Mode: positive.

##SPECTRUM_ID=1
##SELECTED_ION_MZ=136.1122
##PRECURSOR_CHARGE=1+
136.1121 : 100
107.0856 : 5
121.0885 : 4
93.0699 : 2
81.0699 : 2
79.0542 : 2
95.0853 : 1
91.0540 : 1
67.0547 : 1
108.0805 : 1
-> The ion is C9H14N+. Confidence 1.00. Retention 3.8 min.
Fragment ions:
136.1121 C9H14N+ precursor
121.0885 C8H11N+•
108.0805 C7H10N+ (C2H4 lost)
107.0856 C8H11+ (CH3N lost)
95.0853 C7H11+ (C2H3N lost)
93.0699 C7H9+ (C2H5N lost)
91.0540 C7H7+ (C2H7N lost)
81.0699 C6H9+ (C3H5N lost)
79.0542 C6H7+ (C3H7N lost)
67.0547 C5H7+ (C4H7N lost)

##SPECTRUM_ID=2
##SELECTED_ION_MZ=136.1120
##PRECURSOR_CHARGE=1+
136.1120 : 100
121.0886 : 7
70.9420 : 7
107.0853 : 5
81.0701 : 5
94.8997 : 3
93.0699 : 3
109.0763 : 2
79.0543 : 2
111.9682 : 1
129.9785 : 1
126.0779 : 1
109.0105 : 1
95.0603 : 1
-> The ion is C9H14N+. Confidence 0.98. Retention 7.8 min.
Fragment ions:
136.1120 C9H14N+ precursor
121.0886 C8H11N+•
107.0853 C8H11+ (CH3N lost)
93.0699 C7H9+ (C2H5N lost)
81.0701 C6H9+ (C3H5N lost)
79.0543 C6H7+ (C3H7N lost)

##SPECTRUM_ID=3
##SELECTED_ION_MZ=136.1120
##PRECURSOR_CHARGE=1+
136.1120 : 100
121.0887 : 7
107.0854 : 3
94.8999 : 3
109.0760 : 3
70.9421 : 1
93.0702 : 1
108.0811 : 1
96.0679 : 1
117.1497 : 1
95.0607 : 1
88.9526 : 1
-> The ion is C9H14N+. Confidence 1.00. Retention 8.3 min.
Fragment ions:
136.1120 C9H14N+ precursor
121.0887 C8H11N+•
108.0811 C7H10N+ (C2H4 lost)
107.0854 C8H11+ (CH3N lost)
93.0702 C7H9+ (C2H5N lost)

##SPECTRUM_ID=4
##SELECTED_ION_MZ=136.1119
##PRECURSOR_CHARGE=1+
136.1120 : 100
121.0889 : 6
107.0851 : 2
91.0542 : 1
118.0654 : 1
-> The ion is C9H14N+. Confidence 1.00. Retention 9.4 min.
Fragment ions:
136.1120 C9H14N+ precursor
121.0889 C8H11N+•
107.0851 C8H11+ (CH3N lost)
91.0542 C7H7+ (C2H7N lost)

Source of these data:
Organism: Rattus norvegicus
Instrument: Q Exactive
Study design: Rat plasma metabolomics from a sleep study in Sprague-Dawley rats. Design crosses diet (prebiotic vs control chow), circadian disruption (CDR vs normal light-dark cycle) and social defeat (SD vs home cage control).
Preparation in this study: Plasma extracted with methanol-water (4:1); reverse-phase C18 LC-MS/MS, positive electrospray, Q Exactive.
Sample: latitude and longitude as deposited: 40.10 N, 102.50 W; strain: Sprague-Dawley; treatment: prebiotic diet; extract: methanol-water (4:1); method: C18 reverse phase, positive mode, Q Exactive; time: day 60; light cycle: normal light-dark; material: blood plasma
Project: ONR Primary - Rat - plasma
MassIVE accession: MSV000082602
